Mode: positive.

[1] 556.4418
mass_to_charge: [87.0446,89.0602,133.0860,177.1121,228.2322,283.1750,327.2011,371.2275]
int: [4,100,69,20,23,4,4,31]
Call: Composition C28H62NO9+; not identified further. Class: Organooxygen compounds. (p = 1.00). It comes off at 643 s.
Fragment ions: 87.0446 = C4H7O2+; 89.0602 = C4H9O2+; 133.0860 = C6H13O3+; 177.1121 = C8H17O4+; 228.2322 = C14H30NO+

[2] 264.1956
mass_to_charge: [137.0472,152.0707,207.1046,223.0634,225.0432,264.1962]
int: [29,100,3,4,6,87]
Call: Ion C16H26NO2+, likely [M+H]+ of C16H25NO2; structure open. Class: Benzene and substituted derivatives. (p = 0.99). It comes off at 651 s.
Candidates for C16H25NO2 [M+H]+, with the chance of each: 2-ethylhexyl 4-(methylamino)benzoate, CCCCC(CC)COC(=O)c1ccc(NC)cc1 (0.30); octan-2-yl 4-(methylamino)benzoate, CCCCCCC(C)OC(=O)c1ccc(NC)cc1 (0.08); not listed (0.62)
Fragment ions: 137.0472 = C7H7NO2+•; 152.0707 = C8H10NO2+ loss of C8H16; 264.1962 = precursor

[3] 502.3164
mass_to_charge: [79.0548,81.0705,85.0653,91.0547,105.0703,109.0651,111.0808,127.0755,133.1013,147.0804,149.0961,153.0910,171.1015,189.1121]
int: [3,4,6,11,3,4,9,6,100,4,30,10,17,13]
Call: Level 3: C29H40O6 | [M+NH4]+ | CCCc1ccc(C2OC(C(O)CO)C3OC(c4ccc(CCC)cc4)OC(CCC)C3O2)cc1 or isomer. It comes off at 649 s.
Fragment ions: 79.0548 = C6H7+; 85.0653 = C5H9O+; 91.0547 = C7H7+; 105.0703 = C8H9+; 109.0651 = C7H9O+; 133.1013 = C10H13+; 147.0804 = C10H11O+; 149.0961 = C10H13O+; 153.0910 = C9H13O2+; 171.1015 = C9H15O3+; 189.1121 = C9H17O4+

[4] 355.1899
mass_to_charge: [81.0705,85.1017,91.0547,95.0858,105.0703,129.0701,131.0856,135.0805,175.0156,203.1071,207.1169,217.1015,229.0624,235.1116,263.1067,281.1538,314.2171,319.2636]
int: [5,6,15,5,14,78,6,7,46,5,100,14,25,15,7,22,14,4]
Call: Composition C22H27O4+; not identified further. Possibly formed in the source. (p = 1.00). It comes off at 641 s.
Fragment ions: 81.0705 = C6H9+; 85.1017 = C6H13+; 91.0547 = C7H7+; 95.0858 = C7H11+; 105.0703 = C8H9+; 129.0701 = C10H9+; 131.0856 = C10H11+; 135.0805 = C9H11O+; 203.1071 = C13H15O2+ loss of C9H12O2; 207.1169 = C16H15+ loss of C6H12O4; 235.1116 = C17H15O+ loss of C5H12O3; 281.1538 = C19H21O2+ loss of C3H6O2

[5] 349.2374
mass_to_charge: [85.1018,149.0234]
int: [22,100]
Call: Ion C21H33O4+, likely [M+H]+ of C21H32O4; structure open. (p = 0.88). It comes off at 675 s.
Fragment ions: 85.1018 = C6H13+; 149.0234 = C8H5O3+

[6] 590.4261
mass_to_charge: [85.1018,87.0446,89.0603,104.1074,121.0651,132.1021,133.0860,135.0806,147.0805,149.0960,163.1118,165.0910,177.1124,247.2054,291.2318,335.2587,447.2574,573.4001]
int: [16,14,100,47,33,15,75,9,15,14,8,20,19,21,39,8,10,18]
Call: Composition C31H60NO9+; not identified further. Class: Phenol ethers. (p = 1.00). It comes off at 639 s.
Fragment ions: 85.1018 = C6H13+; 87.0446 = C4H7O2+; 121.0651 = C8H9O+; 135.0806 = C9H11O+; 147.0805 = C10H11O+; 149.0960 = C10H13O+; 163.1118 = C11H15O+; 165.0910 = C10H13O2+; 247.2054 = C17H27O+; 291.2318 = C19H31O2+; 573.4001 = C31H57O9+ loss of NH3

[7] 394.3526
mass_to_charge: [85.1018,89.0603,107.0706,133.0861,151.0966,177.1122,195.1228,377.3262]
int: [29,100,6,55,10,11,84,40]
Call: Ion C21H48NO5+, likely [M+NH4]+ of C21H44O5; structure open. Class: Organooxygen compounds. (p = 0.95). It comes off at 653 s.
Candidates for C21H44O5 [M+NH4]+, with the chance of each: 2-[2-[2-(2-tridecoxyethoxy)ethoxy]ethoxy]ethanol, CCCCCCCCCCCCCOCCOCCOCCOCCO (0.13); 2-[2-[2-(2-tridecan-7-yloxyethoxy)ethoxy]ethoxy]ethanol, CCCCCCC(CCCCCC)OCCOCCOCCOCCO (0.06); CCCCCCCCCCCC(C)OCCOCCOCCOCCO (in silico) (0.04); not listed (0.77)
Fragment ions: 85.1018 = C6H13+; 107.0706 = C4H11O3+; 151.0966 = C6H15O4+; 195.1228 = C8H19O5+ loss of C13H29N; 377.3262 = C21H45O5+ loss of NH3

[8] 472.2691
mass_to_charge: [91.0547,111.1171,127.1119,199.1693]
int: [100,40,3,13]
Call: Composition C27H38NO6+; not identified further. Class: Benzene and substituted derivatives. (p = 1.00). It comes off at 658 s.
Fragment ions: 91.0547 = C7H7+; 111.1171 = C8H15+; 199.1693 = C12H23O2+

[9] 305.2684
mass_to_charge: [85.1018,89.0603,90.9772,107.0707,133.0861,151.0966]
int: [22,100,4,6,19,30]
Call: Composition C17H37O4+; not identified further. Class: Organooxygen compounds. (p = 1.00). It comes off at 636 s.
Fragment ions: 85.1018 = C6H13+; 107.0707 = C4H11O3+ loss of C13H26O; 151.0966 = C6H15O4+ loss of C11H22

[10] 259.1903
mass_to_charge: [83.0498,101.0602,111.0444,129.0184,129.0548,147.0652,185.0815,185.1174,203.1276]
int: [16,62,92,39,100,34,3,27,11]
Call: dibutyladipate, C14H26O4, [M+H]+, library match (level 2). SMILES CCCCOC(=O)CCCCC(=O)OCCCC. It comes off at 629 s.
Fragment ions: 83.0498 = C5H7O+ loss of C9H20O3; 101.0602 = C5H9O2+ (*C(=O)OCCCC); 111.0444 = C6H7O2+ loss of C8H20O2; 129.0548 = C6H9O3+ loss of C8H18O; 147.0652 = C6H11O4+ loss of C8H16; 185.1174 = C10H17O3+ (*C(=O)CCCCC(=O)OCCCC); 203.1276 = C10H19O4+ (*OC(=O)CCCCC(=O)OCCCC)

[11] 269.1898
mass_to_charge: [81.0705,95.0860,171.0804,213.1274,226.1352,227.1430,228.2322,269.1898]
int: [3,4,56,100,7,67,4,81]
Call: Composition C19H25O+; not identified further. (p = 1.00). It comes off at 645 s.
Fragment ions: 171.0804 = C12H11O+ loss of C7H14; 213.1274 = C15H17O+ loss of C4H8; 227.1430 = C16H19O+ loss of C3H6; 269.1898 = precursor

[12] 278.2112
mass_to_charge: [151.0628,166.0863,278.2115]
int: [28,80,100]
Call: [M+H]+ of 2-Ethylhexyl 4-(dimethylamino)benzoate (C17H27NO2); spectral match. CCCCC(CC)COC(=O)c1ccc(N(C)C)cc1 Ambiguous: Terbucarb (CNC(=O)Oc1c(C(C)(C)C)cc(C)cc1C(C)(C)C) fits too. It comes off at 665 s.
Fragment ions: 151.0628 = C8H9NO2+•; 166.0863 = C9H12NO2+ loss of C8H16; 278.2115 = precursor

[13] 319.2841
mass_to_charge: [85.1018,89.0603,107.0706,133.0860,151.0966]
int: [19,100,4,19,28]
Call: Tentative: Triethylene Glycol Monododecyl Ether (C18H38O4, [M+H]+), C(CCCCCCCCCCC)OCCOCCOCCO, or a close isomer. Chain isomers are possible. It comes off at 652 s.
Fragment ions: 85.1018 = C6H13+; 107.0706 = C4H11O3+; 151.0966 = C6H15O4+ loss of C12H24

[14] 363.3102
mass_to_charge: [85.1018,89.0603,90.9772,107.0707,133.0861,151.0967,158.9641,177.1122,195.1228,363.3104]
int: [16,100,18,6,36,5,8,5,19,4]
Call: Composition C20H43O5+; not identified further. Class: Organooxygen compounds. (p = 1.00). It comes off at 650 s.
Fragment ions: 85.1018 = C6H13+; 107.0707 = C4H11O3+; 151.0967 = C6H15O4+; 195.1228 = C8H19O5+ loss of C12H24; 363.3104 = precursor

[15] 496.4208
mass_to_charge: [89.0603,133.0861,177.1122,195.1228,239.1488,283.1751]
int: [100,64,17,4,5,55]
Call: Ion C26H58NO7+, likely [M+NH4]+ of C26H54O7; structure open. Class: Organooxygen compounds. (p = 0.92). It comes off at 671 s.
Candidates for C26H54O7 [M+NH4]+, with the chance of each: 3,6,9,12,15,18-Hexaoxadotriacontan-1-ol, CCCCCCCCCCCCCCOCCOCCOCCOCCOCCOCCO (0.30); CCCCCCCCCCCCC(C)OCCOCCOCCOCCOCCOCCO (in silico) (0.07); not listed (0.63)
Fragment ions: 195.1228 = C8H19O5+; 239.1488 = C10H23O6+; 283.1751 = C12H27O7+

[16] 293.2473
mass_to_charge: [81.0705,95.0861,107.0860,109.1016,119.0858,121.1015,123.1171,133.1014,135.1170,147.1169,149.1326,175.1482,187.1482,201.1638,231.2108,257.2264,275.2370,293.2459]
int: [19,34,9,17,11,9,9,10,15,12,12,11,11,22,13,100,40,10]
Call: Ion C19H33O2+, likely [M+H]+ of C19H32O2; structure open. (p = 0.87). It comes off at 648 s.
Fragment ions: 81.0705 = C6H9+; 95.0861 = C7H11+ loss of C12H22O2; 107.0860 = C8H11+ loss of C11H22O2; 109.1016 = C8H13+ loss of C11H20O2; 119.0858 = C9H11+ loss of C10H22O2; 121.1015 = C9H13+ loss of C10H20O2; 123.1171 = C9H15+ loss of C10H18O2; 133.1014 = C10H13+ loss of C9H20O2; 135.1170 = C10H15+ loss of C9H18O2; 147.1169 = C11H15+ loss of C8H18O2; 149.1326 = C11H17+ loss of C8H16O2; 175.1482 = C13H19+ loss of C6H14O2; 231.2108 = C17H27+ loss of C2H6O2; 257.2264 = C19H29+ loss of 2 H2O; 275.2370 = C19H31O+ loss of H2O; 293.2459 = precursor

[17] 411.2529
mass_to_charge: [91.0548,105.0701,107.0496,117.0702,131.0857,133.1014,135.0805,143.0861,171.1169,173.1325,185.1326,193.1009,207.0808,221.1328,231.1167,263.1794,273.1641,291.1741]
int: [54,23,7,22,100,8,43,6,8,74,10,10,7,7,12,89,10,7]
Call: Ion C26H35O4+, likely [M+H]+ of C26H34O4; structure open. (p = 0.99). It comes off at 668 s.
Fragment ions: 91.0548 = C7H7+; 105.0701 = C8H9+; 107.0496 = C7H7O+; 117.0702 = C9H9+; 131.0857 = C10H11+; 133.1014 = C10H13+; 135.0805 = C9H11O+; 143.0861 = C11H11+; 171.1169 = C13H15+; 173.1325 = C13H17+; 185.1326 = C14H17+; 193.1009 = C15H13+; 207.0808 = C15H11O+; 221.1328 = C17H17+ loss of C9H18O4; 263.1794 = C20H23+ loss of C6H12O4

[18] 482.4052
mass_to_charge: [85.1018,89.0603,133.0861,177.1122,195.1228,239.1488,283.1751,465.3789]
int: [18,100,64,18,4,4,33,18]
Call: Ion C25H56NO7+, likely [M+NH4]+ of C25H52O7; structure open. Class: Organooxygen compounds. (p = 0.99). It comes off at 655 s.
Candidates for C25H52O7 [M+NH4]+, with the chance of each: CCCCCCCCCCCCCOCCOCCOCCOCCOCCOCCO (0.30); CC(C)CCCCCCCCCCOCCOCCOCCOCCOCCOCCO (0.09); not listed (0.61)
Fragment ions: 85.1018 = C6H13+; 195.1228 = C8H19O5+; 239.1488 = C10H23O6+; 283.1751 = C12H27O7+ loss of C13H29N; 465.3789 = C25H53O7+ loss of NH3

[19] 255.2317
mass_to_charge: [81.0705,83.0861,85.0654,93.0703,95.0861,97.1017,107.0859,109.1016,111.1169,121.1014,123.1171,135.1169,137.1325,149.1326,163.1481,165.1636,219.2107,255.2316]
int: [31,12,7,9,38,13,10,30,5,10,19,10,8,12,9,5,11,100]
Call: Composition C16H31O2+; not identified further. (p = 1.00). It comes off at 631 s.
Fragment ions: 81.0705 = C6H9+ loss of C10H22O2; 83.0861 = C6H11+ loss of C10H20O2; 85.0654 = C5H9O+ loss of C11H22O; 93.0703 = C7H9+ loss of C9H22O2; 95.0861 = C7H11+ loss of C9H20O2; 97.1017 = C7H13+ loss of C9H18O2; 107.0859 = C8H11+ loss of C8H20O2; 109.1016 = C8H13+ loss of C8H18O2; 111.1169 = C8H15+ loss of C8H16O2; 121.1014 = C9H13+ loss of C7H18O2; 123.1171 = C9H15+ loss of C7H16O2; 135.1169 = C10H15+ loss of C6H16O2; 137.1325 = C10H17+ loss of C6H14O2; 165.1636 = C12H21+ loss of C4H10O2; 219.2107 = C16H27+ loss of 2 H2O; 255.2316 = precursor

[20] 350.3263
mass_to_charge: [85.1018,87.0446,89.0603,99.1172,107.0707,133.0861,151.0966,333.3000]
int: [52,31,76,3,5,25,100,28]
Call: Ion C19H44NO4+, likely [M+NH4]+ of C19H40O4; structure open. Class: Organooxygen compounds. (p = 0.93). It comes off at 649 s.
Candidates for C19H40O4 [M+NH4]+, with the chance of each: 2-[2-(2-tridecoxyethoxy)ethoxy]ethanol, CCCCCCCCCCCCCOCCOCCOCCO (0.46); 2-[2-[2-(11-methyldodecoxy)ethoxy]ethoxy]ethanol, CC(C)CCCCCCCCCCOCCOCCOCCO (0.05); CCCCCCCCCCCCOCCCOCCOCCO (in silico) (0.03); not listed (0.46)
Fragment ions: 85.1018 = C6H13+; 87.0446 = C4H7O2+; 107.0707 = C4H11O3+; 151.0966 = C6H15O4+ loss of C13H29N; 333.3000 = C19H41O4+ loss of NH3

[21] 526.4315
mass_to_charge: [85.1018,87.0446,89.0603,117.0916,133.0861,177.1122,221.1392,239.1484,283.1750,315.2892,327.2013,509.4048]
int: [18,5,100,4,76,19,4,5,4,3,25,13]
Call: Ion C27H60NO8+, likely [M+NH4]+ of C27H56O8; structure open. Class: Organooxygen compounds. (p = 0.98). It comes off at 654 s.
Candidates for C27H56O8 [M+NH4]+, with the chance of each: CCCCCCCCCCCCCOCCOCCOCCOCCOCCOCCOCCO (0.19); CCCCCCCCCCCC(C)OCCOCCOCCOCCOCCOCCOCCO (in silico) (0.10); not listed (0.71)
Fragment ions: 85.1018 = C6H13+; 87.0446 = C4H7O2+

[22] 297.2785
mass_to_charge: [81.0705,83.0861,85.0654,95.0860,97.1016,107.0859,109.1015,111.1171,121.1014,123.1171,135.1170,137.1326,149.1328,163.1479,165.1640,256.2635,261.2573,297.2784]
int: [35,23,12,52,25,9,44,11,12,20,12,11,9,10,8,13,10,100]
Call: Ion C19H37O2+, likely [M+H]+ of C19H36O2; structure open. (p = 0.80). It comes off at 663 s.
Fragment ions: 81.0705 = C6H9+; 83.0861 = C6H11+; 85.0654 = C5H9O+; 95.0860 = C7H11+; 97.1016 = C7H13+; 107.0859 = C8H11+ loss of C11H26O2; 109.1015 = C8H13+ loss of C11H24O2; 111.1171 = C8H15+ loss of C11H22O2; 121.1014 = C9H13+ loss of C10H24O2; 123.1171 = C9H15+ loss of C10H22O2; 135.1170 = C10H15+ loss of C9H22O2; 137.1326 = C10H17+ loss of C9H20O2; 149.1328 = C11H17+ loss of C8H20O2; 163.1479 = C12H19+ loss of C7H18O2; 165.1640 = C12H21+ loss of C7H16O2; 297.2784 = precursor

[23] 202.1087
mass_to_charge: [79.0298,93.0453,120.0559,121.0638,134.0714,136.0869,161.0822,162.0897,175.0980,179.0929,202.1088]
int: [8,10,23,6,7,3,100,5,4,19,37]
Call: Composition C10H12N5+; not identified further. (p = 0.99). It comes off at 675 s.
Fragment ions: 79.0298 = C4H3N2+ loss of C6H9N3; 93.0453 = C5H5N2+ loss of C5H7N3; 120.0559 = C6H6N3+ loss of C4H6N2; 134.0714 = C7H8N3+ loss of C3H4N2; 161.0822 = C8H9N4+ loss of C2H3N; 175.0980 = C9H11N4+ loss of HCN; 202.1088 = precursor

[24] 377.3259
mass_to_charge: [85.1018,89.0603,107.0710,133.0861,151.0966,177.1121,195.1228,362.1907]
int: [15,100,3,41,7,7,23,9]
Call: Composition C21H45O5+; not identified further. (p = 1.00). It comes off at 665 s.
Fragment ions: 85.1018 = C6H13+; 151.0966 = C6H15O4+; 195.1228 = C8H19O5+ loss of C13H26

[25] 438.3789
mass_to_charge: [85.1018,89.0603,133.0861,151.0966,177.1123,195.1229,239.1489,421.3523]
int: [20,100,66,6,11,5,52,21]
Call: Ion C23H52NO6+, likely [M+NH4]+ of C23H48O6; structure open. Class: Organooxygen compounds. (p = 0.99). It comes off at 656 s.
Candidates for C23H48O6 [M+NH4]+, with the chance of each: 2-[2-[2-[2-(2-tridecoxyethoxy)ethoxy]ethoxy]ethoxy]ethanol, CCCCCCCCCCCCCOCCOCCOCCOCCOCCO (0.30); not listed (0.70)
Fragment ions: 85.1018 = C6H13+; 151.0966 = C6H15O4+; 195.1229 = C8H19O5+; 239.1489 = C10H23O6+ loss of C13H29N

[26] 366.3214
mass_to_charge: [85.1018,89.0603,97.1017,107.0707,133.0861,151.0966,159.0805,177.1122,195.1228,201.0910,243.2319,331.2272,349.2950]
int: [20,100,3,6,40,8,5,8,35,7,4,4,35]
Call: Ion C19H44NO5+, likely [M+NH4]+ of C19H40O5; structure open. Class: Organooxygen compounds. (p = 0.98). It comes off at 636 s.
Candidates for C19H40O5 [M+NH4]+, with the chance of each: 2-[2-[2-(2-undecoxyethoxy)ethoxy]ethoxy]ethanol, CCCCCCCCCCCOCCOCCOCCOCCO (0.49); not listed (0.51)
Fragment ions: 85.1018 = C6H13+; 107.0707 = C4H11O3+; 151.0966 = C6H15O4+; 195.1228 = C8H19O5+ loss of C11H25N; 349.2950 = C19H41O5+ loss of NH3

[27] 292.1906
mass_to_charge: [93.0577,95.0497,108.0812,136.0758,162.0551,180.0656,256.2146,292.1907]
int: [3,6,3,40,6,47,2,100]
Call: Ion C17H26NO3+, likely [M+H]+ of C17H25NO3; structure open. (p = 0.97). It comes off at 633 s.
Candidates for C17H25NO3 [M+H]+, with the chance of each: octyl 4-acetamidobenzoate, CCCCCCCCOC(=O)c1ccc(NC(C)=O)cc1 (in silico) (0.14); CCCCCCCCOC(=O)c1ccc(N(C)C=O)cc1 (in silico) (0.05); not listed (0.81)
Fragment ions: 95.0497 = C6H7O+ loss of C11H19NO2; 108.0812 = C7H10N+ loss of C10H16O3; 136.0758 = C8H10NO+ loss of C9H16O2; 162.0551 = C9H8NO2+ loss of C8H18O; 180.0656 = C9H10NO3+ loss of C8H16; 292.1907 = precursor

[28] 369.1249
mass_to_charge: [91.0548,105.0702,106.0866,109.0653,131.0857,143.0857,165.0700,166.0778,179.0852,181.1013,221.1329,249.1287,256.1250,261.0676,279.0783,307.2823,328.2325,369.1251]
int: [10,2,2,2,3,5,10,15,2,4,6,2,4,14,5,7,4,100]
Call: Ion C21H22O4P+, likely [M+H]+ of C21H21O4P; structure open. Class: Organic phosphoric acids and derivatives. (p = 0.95). It comes off at 644 s.
Candidates for C21H21O4P [M+H]+, with the chance of each: Tri-o-tolyl phosphate, Cc1ccccc1OP(=O)(Oc1ccccc1C)Oc1ccccc1C (0.20); Tris(4-methylphenyl) phosphate, Cc1ccc(OP(=O)(Oc2ccc(C)cc2)Oc2ccc(C)cc2)cc1 (0.17); Tri-m-Tolyl Phosphate, Cc1cccc(OP(=O)(Oc2cccc(C)c2)Oc2cccc(C)c2)c1 (0.08); not listed (0.55)
Fragment ions: 91.0548 = C7H7+; 105.0702 = C8H9+; 109.0653 = C7H9O+; 131.0857 = C10H11+; 143.0857 = C11H11+; 165.0700 = C13H9+; 166.0778 = C13H10+•; 179.0852 = C14H11+ loss of C7H11O4P; 181.1013 = C14H13+ loss of C7H9O4P; 221.1329 = C17H17+ loss of C4H5O4P; 249.1287 = C18H17O+ loss of C3H5O3P; 256.1250 = C20H16+•; 261.0676 = C14H14O3P+ loss of C7H8O; 279.0783 = C14H16O4P+ loss of C7H6; 369.1251 = precursor

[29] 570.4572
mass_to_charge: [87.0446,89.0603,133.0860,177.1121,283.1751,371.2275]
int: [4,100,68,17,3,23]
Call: Ion C29H64NO9+, likely [M+NH4]+ of C29H60O9; structure open. Class: Organooxygen compounds. (p = 0.96). It comes off at 657 s.
Candidates for C29H60O9 [M+NH4]+, with the chance of each: CCCCCCCCCCCC(C)OCCOCCOCCOCCOCCOCCOCCOCCO (0.26); CCCCCCCCCCCCCOCCOCCOCCOCCOCCOCCOCCOCCO (0.14); CCCCCCCCCCC(CC)OCCOCCOCCOCCOCCOCCOCCOCCO (in silico) (0.04); CCCCCCC(CCCCCC)OCCOCCOCCOCCOCCOCCOCCOCCO (in silico) (0.03); not listed (0.53)
Fragment ions: 87.0446 = C4H7O2+; 89.0603 = C4H9O2+; 133.0860 = C6H13O3+; 177.1121 = C8H17O4+

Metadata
MS platform: Q Exactive
Study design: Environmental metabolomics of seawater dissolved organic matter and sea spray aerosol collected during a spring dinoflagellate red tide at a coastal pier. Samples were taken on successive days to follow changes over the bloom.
Sample: run type: blank; method: positive mode
Project: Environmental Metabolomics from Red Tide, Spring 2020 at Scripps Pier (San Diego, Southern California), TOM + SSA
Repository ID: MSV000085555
